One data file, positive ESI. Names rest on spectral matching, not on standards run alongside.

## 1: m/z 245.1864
# high, over 50%
86.096 [C5H12N+ (C7H13NO3 lost)]
# mid, 15 to 50%
245.185 [C12H25N2O3+ (precursor)]
# low, up to 15%
87.088, 87.101, 88.042, 102.088, 104.097, 105.034, 121.066 [C8H9O+ (C4H16N2O2 lost)], 132.105, 136.935, 145.017, 149.062, 156.071, 170.063, 174.015, 175.069, 175.114, 177.030, 181.048, 193.158, 198.075, 199.183, 200.189, 201.130, 209.006, 210.045, 210.069, 211.001, 215.008, 221.014, 222.963, 226.142, 233.063, 238.112
Call: Ion C12H25N2O3+, likely [M+H]+ of C12H24N2O3; structure open. Class: Carboxylic acids and derivatives. Estimated probability 0.93. Elutes at 1.6 min.
Ranked candidates for C12H24N2O3 [M+H]+: Leucylleucine, CC(C)CC(N)C(=O)NC(CC(C)C)C(=O)O, p=0.26; H-Leu-Ile-OH, CCC(C)C(NC(=O)C(N)CC(C)C)C(=O)O, p=0.13; H-Ile-Leu-OH, CCC(C)C(N)C(=O)NC(CC(C)C)C(=O)O, p=0.07; Isoleucylisoleucine, CCC(C)C(N)C(=O)NC(C(=O)O)C(C)CC, p=0.05; none of these, p=0.49

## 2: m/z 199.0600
# high, over 50%
140.047 [C7H8O3+•], 155.071 [C8H11O3+ (CO2 lost)], 199.058
# mid, 15 to 50%
95.050 [C6H7O+ (C3H4O4 lost)], 123.044 [C7H7O2+ (C2H4O3 lost)], 173.080, 181.050 [C9H9O4+ (H2O lost)], 181.085
# low, up to 15%
77.037, 85.029, 101.041, 112.044, 120.022, 121.064 [C8H9O+ (CH2O4 lost)], 125.003, 125.023 [C6H5O3+ (C3H6O2 lost)], 131.001, 133.927, 139.042, 141.045, 144.040, 149.048, 153.049, 155.033, 156.075, 163.145, 167.034 [C8H7O4+ (CH4O lost)], 174.079, 174.979, 197.033, 197.126
Call: [M+H]+ of C9H10O5. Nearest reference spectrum Syringic acid, COc1cc(C(=O)O)cc(OC)c1O; the fit is partial, so an isomer is as likely. Belongs to Benzenoids > Benzene and substituted derivatives. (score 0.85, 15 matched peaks). Elutes at 2.1 min.

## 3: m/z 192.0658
# high, over 50%
146.060 [C9H8NO+ (CH2O2 lost)]
# mid, 15 to 50%
128.050 [C9H6N+ (CH2O2 + H2O lost)], 174.055 [C10H8NO2+ (H2O lost)], 192.066 [C10H10NO3+ (precursor)]
# low, up to 15%
132.044 [C8H6NO+ (C2H4O2 lost)], 147.063
Call: Putatively (2-oxo-2,3-dihydro-1H-indol-3-yl)acetic acid (C10H9NO3, [M+H]+): c1ccc2c(c1)C(CC(=O)O)C(=O)N2 Alternative with the same formula: O=C(O)Cc1c(O)[nH]c2ccccc12. Class: Indoles and derivatives. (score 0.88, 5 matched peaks). Elutes at 2.2 min.

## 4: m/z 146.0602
# high, over 50%
146.060 [C9H8NO+ (precursor)]
# mid, 15 to 50%
128.049 [C9H6N+ (H2O lost)]
# low, up to 15%
81.033 [C5H5O+ (C4H3N lost)], 100.991, 104.010, 110.038, 117.054, 117.920, 118.067, 119.051, 127.077, 128.109, 131.027, 135.975
Call: Ion formula C9H8NO+; adduct and structure open. Possibly formed in the source. Estimated probability 0.99. Elutes at 2.2 min.

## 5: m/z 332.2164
# high, over 50%
149.059 [C9H9O2+ (C6H21N3O3 lost)]
# mid, 15 to 50%
173.128 [C8H17N2O2+ (C7H13NO3 lost)], 201.123 [C9H17N2O3+ (C6H13NO2 lost)]
# low, up to 15%
86.098, 87.056, 95.059, 105.034 [C7H5O+], 128.106, 132.100, 132.955, 139.084, 145.102, 150.063, 154.022, 173.093, 174.132, 187.139, 188.056, 202.123, 213.095, 217.052, 217.086, 233.157, 234.156, 244.168, 245.187 [C12H25N2O3+ (C3H5NO2 lost)], 261.157, 275.090, 293.993, 305.119
Call: Ion C15H30N3O5+, likely [M+H]+ of C15H29N3O5; structure open. Estimated probability 0.93. Elutes at 2.5 min.
Ranked candidates for C15H29N3O5 [M+H]+: Ser-Leu-Leu, CC(C)CC(NC(=O)C(CC(C)C)NC(=O)C(N)CO)C(=O)O, p=0.15; Ser-Ile-Leu, CCC(C)C(NC(=O)C(N)CO)C(=O)NC(CC(C)C)C(=O)O, p=0.05; Ser-Leu-Ile, CCC(C)C(NC(=O)C(CC(C)C)NC(=O)C(N)CO)C(=O)O, p=0.04; Ser-Ile-Ile, CCC(C)C(NC(=O)C(NC(=O)C(N)CO)C(C)CC)C(=O)O, p=0.04; none of these, p=0.72

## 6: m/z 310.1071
# high, over 50%
295.084 [C17H13NO4+•], 310.108 [C18H16NO4+ (precursor)]
# mid, 15 to 50%
296.086
# low, up to 15%
238.086 [C15H12NO2+ (C3H4O2 lost)], 252.067 [C15H10NO3+ (C3H6O lost)], 266.082 [C16H12NO3+ (C2H4O lost)], 267.090 [C16H13NO3+•], 280.059, 295.050, 297.091, 308.189
Call: Ion C18H16NO4+, likely [M+H]+ of C18H15NO4; structure open. Estimated probability 0.96. Elutes at 2.5 min.

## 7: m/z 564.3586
# high, over 50%
547.333 [C24H51O13+ (NH3 lost)], 564.359 [C24H54NO13+ (precursor)]
# mid, 15 to 50%
89.059 [C4H9O2+], 133.088
# low, up to 15%
87.042, 90.063, 131.072, 134.090, 164.031, 175.096, 177.113 [C8H17O4+], 219.101, 219.122, 221.142, 223.151, 247.055, 249.113, 251.099, 253.141, 265.157, 275.055, 283.171, 293.160, 309.189, 315.218, 321.134, 329.030, 337.107, 338.060, 365.136, 386.171, 391.189, 547.234, 548.333, 549.335, 551.150
Call: Ion formula C24H54NO13+; adduct and structure open. Class: Organooxygen compounds. Estimated probability 1.00. Elutes at 2.7 min.

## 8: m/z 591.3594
# high, over 50%
89.059 [C4H9O2+], 133.086 [C6H13O3+], 591.361 [C26H55O14+ (precursor)]
# mid, 15 to 50%
177.111, 221.137 [C10H21O5+]
# low, up to 15%
87.048, 131.071 [C6H11O3+], 134.092, 138.061, 141.087, 142.078, 175.096, 178.116, 179.087, 219.123, 223.158, 235.103, 264.057, 265.160, 283.175 [C12H27O7+], 297.088, 300.068, 309.195, 314.057, 327.202 [C14H31O8+], 337.097 [C9H21O13+], 353.217 [C16H33O8+], 365.146, 367.093, 371.229 [C16H35O9+], 397.250, 459.274, 486.312, 504.314, 516.040, 547.332 [C24H51O13+ (C2H4O lost)]
Call: Ion formula C26H55O14+; adduct and structure open. Class: Organooxygen compounds. Estimated probability 1.00. Elutes at 2.8 min.

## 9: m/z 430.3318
# high, over 50%
430.331 [C27H44NO3+ (precursor)]
# low, up to 15%
89.060, 97.099, 124.080, 128.071 [C6H10NO2+], 129.073, 133.086, 140.109, 146.065, 146.097 [C10H12N+], 149.137, 156.099, 159.122, 161.133 [C12H17+], 164.113, 171.117 [C13H15+], 173.132 [C13H17+], 175.118, 177.111, 184.071, 203.102, 207.067, 221.139, 233.078, 250.157, 255.210 [C19H27+ (C8H17NO3 lost)], 273.220 [C19H29O+ (C8H15NO2 lost)], 274.226, 292.067, 307.176, 326.157, 344.141, 394.099, 410.186, 415.244, 428.201
Call: Ion formula C27H44NO3+; adduct and structure open. Estimated probability 0.95. Elutes at 3.5 min.

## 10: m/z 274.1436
# high, over 50%
274.144 [C16H20NO3+ (precursor)]
# mid, 15 to 50%
123.044 [C7H7O2+ (C9H13NO lost)], 189.056 [C11H9O3+ (C5H11N lost)]
# low, up to 15%
86.097 [C5H12N+ (C11H8O3 lost)], 112.074, 113.080, 115.054 [C9H7+ (C7H13NO3 lost)], 120.046, 122.104, 123.081 [C8H11O+ (C8H9NO2 lost)], 133.063, 134.061, 137.096, 143.049 [C10H7O+ (C6H13NO2 lost)], 147.045 [C9H7O2+ (C7H13NO lost)], 148.043, 151.103, 152.079, 152.107 [C9H14NO+ (C7H6O2 lost)], 161.060 [C10H9O2+ (C6H11NO lost)], 161.988, 164.113, 171.044 [C11H7O2+ (C5H13NO lost)], 177.026, 177.088, 182.087, 189.114, 190.058, 192.021, 200.954, 203.107 [C13H15O2+ (C3H5NO lost)], 207.116, 207.142, 210.127, 237.135, 257.137
Call: Ion formula C16H20NO3+; adduct and structure open. Estimated probability 1.00. Elutes at 3.7 min.

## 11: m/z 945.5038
# high, over 50%
357.278 [C24H37O2+]
# mid, 15 to 50%
358.283
# low, up to 15%
119.087, 167.104, 175.151, 207.141, 215.180, 247.168, 263.200, 339.268 [C24H35O+], 359.281, 375.288 [C24H39O3+], 376.290, 749.573 [C45H81O6S+ (C3O8S lost)], 750.582, 767.582, 847.541 [C48H79O10S+ (H2O4S lost)], 865.560
Call: Ion formula C48H81O14S2+; adduct and structure open. Class: Steroids and steroid derivatives. Estimated probability 0.99. Elutes at 4.4 min.
Ranked candidates for C24H40O7S [2M+H]+: Ursodeoxycholic acid 3-sulfate, CC(CCC(=O)O)C1CCC2C3C(O)CC4CC(OS(=O)(=O)O)CCC4(C)C3CCC12C, p=0.13; CC(CCC(=O)O)C1CCC2C3CCC4CC(OS(=O)(=O)O)CCC4(C)C3CC(O)C12C, p=0.12; deoxycholic acid 12-sulfate, CC(CCC(=O)O)C1CCC2C3CCC4CC(O)CCC4(C)C3CC(OS(=O)(=O)O)C12C, p=0.06; Chenodeoxycholic acid sulfate, CC(CCC(=O)O)C1CCC2C3C(OS(=O)(=O)O)CC4CC(O)CCC4(C)C3CCC12C, p=0.04; none of these, p=0.65

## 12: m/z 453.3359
# high, over 50%
201.164 [C15H21+]
# mid, 15 to 50%
123.081 [C8H11O+], 187.150, 189.160, 213.162, 313.253 [C22H33O+ (C8H12O2 lost)], 314.255, 323.237 [C23H31O+ (C7H14O2 lost)], 407.331 [C29H43O+ (CH2O2 lost)], 435.320, 453.333 [C30H45O3+ (precursor)]
# low, up to 15%
83.082, 107.086 [C8H11+], 109.066, 121.099, 157.097, 159.118, 171.118, 188.155, 199.146, 200.158, 202.167, 233.081, 239.178 [C18H23+], 243.139 [C16H19O2+], 290.137, 295.241 [C22H31+ (C8H14O3 lost)], 311.238 [C22H31O+ (C8H14O2 lost)], 315.273, 325.244, 341.247 [C23H33O2+ (C7H12O lost)], 399.332, 417.318, 418.317, 436.331, 451.261
Call: Ion formula C30H45O3+; adduct and structure open. Estimated probability 1.00. Elutes at 4.5 min.
Ranked candidates: euscaphic acid, CC1CCC2(C(=O)O)CCC3(C)C(=CCC4C5(C)CC(O)C(O)C(C)(C)C5CCC43C)C2C1(C)O as [M+H-2H2O]+, p=0.04; CC1=CC(CC(C)C2CCC3(C)C4=CCC5C(C)(CCC(O)C5(C)C)C4=CCC23C)OC1=O as [M+H]+, p=0.04; Sculponeatic acid, CC1(C)C=C(CO)C2(C)C1CCC1(C)C2CC=C2C3C(O)C(C)(C)CCC3(C(=O)O)CCC21C as [M+H-H2O]+, p=0.03; none of these, p=0.89

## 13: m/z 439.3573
# high, over 50%
201.164 [C15H21+], 439.357 [C30H47O2+ (precursor)]
# mid, 15 to 50%
295.243 [C22H31+ (C8H16O2 lost)], 313.252 [C22H33O+ (C8H14O lost)], 421.345 [C30H45O+ (H2O lost)]
# low, up to 15%
85.068, 93.071 [C7H9+], 95.084, 105.069, 109.103, 119.085 [C9H11+], 125.095, 133.099, 145.105, 173.135, 177.168, 187.148 [C14H19+], 189.160, 199.150, 202.170, 203.142, 203.179 [C15H23+], 213.159, 215.185, 216.195, 219.173 [C15H23O+], 285.258 [C21H33+ (C9H14O2 lost)], 309.265, 314.256, 327.268 [C23H35O+ (C7H12O lost)], 403.293, 403.331, 409.351, 422.351, 427.221, 427.719
Call: Ion formula C30H47O2+; adduct and structure open. Estimated probability 0.99. Elutes at 4.7 min.

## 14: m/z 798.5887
# high, over 50%
391.285 [C24H39O4+], 413.267 [C26H37O4+]
# mid, 15 to 50%
309.259, 355.264 [C24H35O2+], 373.274 [C24H37O3+], 392.289, 408.311 [C24H42NO4+], 605.397
# low, up to 15%
145.103, 215.179, 310.261, 337.253 [C24H33O+], 338.258, 356.268, 374.279, 393.293, 401.254, 409.317, 410.258, 414.271, 431.275, 447.243, 605.900, 606.399, 798.591 [C48H80NO8+ (precursor)]
Call: Ion formula C48H80NO8+; adduct and structure open. This ion alone may not settle the call. Estimated probability 0.94. Elutes at 4.9 min.

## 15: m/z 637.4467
# high, over 50%
319.227 [C20H31O3+]
# mid, 15 to 50%
273.222 [C19H29O+], 301.218 [C20H29O2+], 320.231
# low, up to 15%
121.102, 139.112, 165.127 [C11H17O+], 173.133, 191.145, 193.121, 255.211 [C19H27+], 256.215, 274.224, 283.206, 302.218, 337.237, 637.448 [C40H61O6+ (precursor)]
Call: Ion formula C40H61O6+; adduct and structure open. Estimated probability 1.00. Elutes at 5.2 min.

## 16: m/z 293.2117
# high, over 50%
293.211 [C18H29O3+ (precursor)]
# mid, 15 to 50%
151.111 [C10H15O+ (C8H14O2 lost)]
# low, up to 15%
81.067, 91.053, 95.049 [C6H7O+ (C12H22O2 lost)], 97.101 [C7H13+ (C11H16O3 lost)], 99.078, 101.080, 109.062, 117.070 [C9H9+ (C9H20O3 lost)], 119.089, 121.063, 135.081 [C9H11O+ (C9H18O2 lost)], 139.114, 149.094, 152.115, 155.106 [C9H15O2+ (C9H14O lost)], 163.108, 165.128 [C11H17O+ (C7H12O2 lost)], 175.111, 177.121, 179.142 [C12H19O+ (C6H10O2 lost)], 187.147, 191.143 [C13H19O+ (C5H10O2 lost)], 197.126, 204.088, 223.134 [C13H19O3+ (C5H10 lost)], 237.138, 247.201, 249.231, 257.181, 265.146, 266.215, 269.143, 275.201 [C18H27O2+ (H2O lost)], 275.234
Call: Ion formula C18H29O3+; adduct and structure open. Estimated probability 0.95. Elutes at 5.5 min.

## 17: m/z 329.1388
# high, over 50%
119.050 [C8H7O+], 149.059 [C9H9O2+ (C10H12O3 lost)], 163.075 [C10H11O2+ (C9H10O3 lost)]
# low, up to 15%
105.033 [C7H5O+], 120.052, 150.063, 151.117, 164.078
Call: Ion formula C19H21O5+; adduct and structure open. Class: Benzene and substituted derivatives. Estimated probability 1.00. Elutes at 5.6 min.

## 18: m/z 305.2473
# high, over 50%
121.102 [C9H13+ (C11H20O2 lost)], 149.133 [C11H17+ (C9H16O2 lost)], 163.148 [C12H19+ (C8H14O2 lost)], 305.246 [C20H33O2+ (precursor)]
# mid, 15 to 50%
81.070 [C6H9+], 95.088, 105.035, 107.085 [C8H11+ (C12H22O2 lost)], 109.103, 135.118, 150.135
# low, up to 15%
95.046, 97.103, 119.085 [C9H11+ (C11H22O2 lost)], 123.118, 125.097 [C8H13O+ (C12H20O lost)], 133.103, 136.121, 139.112 [C9H15O+ (C11H18O lost)], 143.106 [C8H15O2+ (C12H18 lost)], 149.096 [C10H13O+ (C10H20O lost)], 151.111, 159.069, 161.133 [C12H17+ (C8H16O2 lost)], 169.115, 175.146, 191.181, 195.141, 209.127, 209.153 [C13H21O2+ (C7H12 lost)], 223.175, 249.181, 269.238, 283.022, 287.236 [C20H31O+ (H2O lost)], 294.308
Call: Ion formula C20H33O2+; adduct and structure open. Estimated probability 1.00. Elutes at 5.9 min.

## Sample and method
Organism or sample type: Homo sapiens
Acquired on: maXis
Material: feces
Dataset: Danone fermentation study
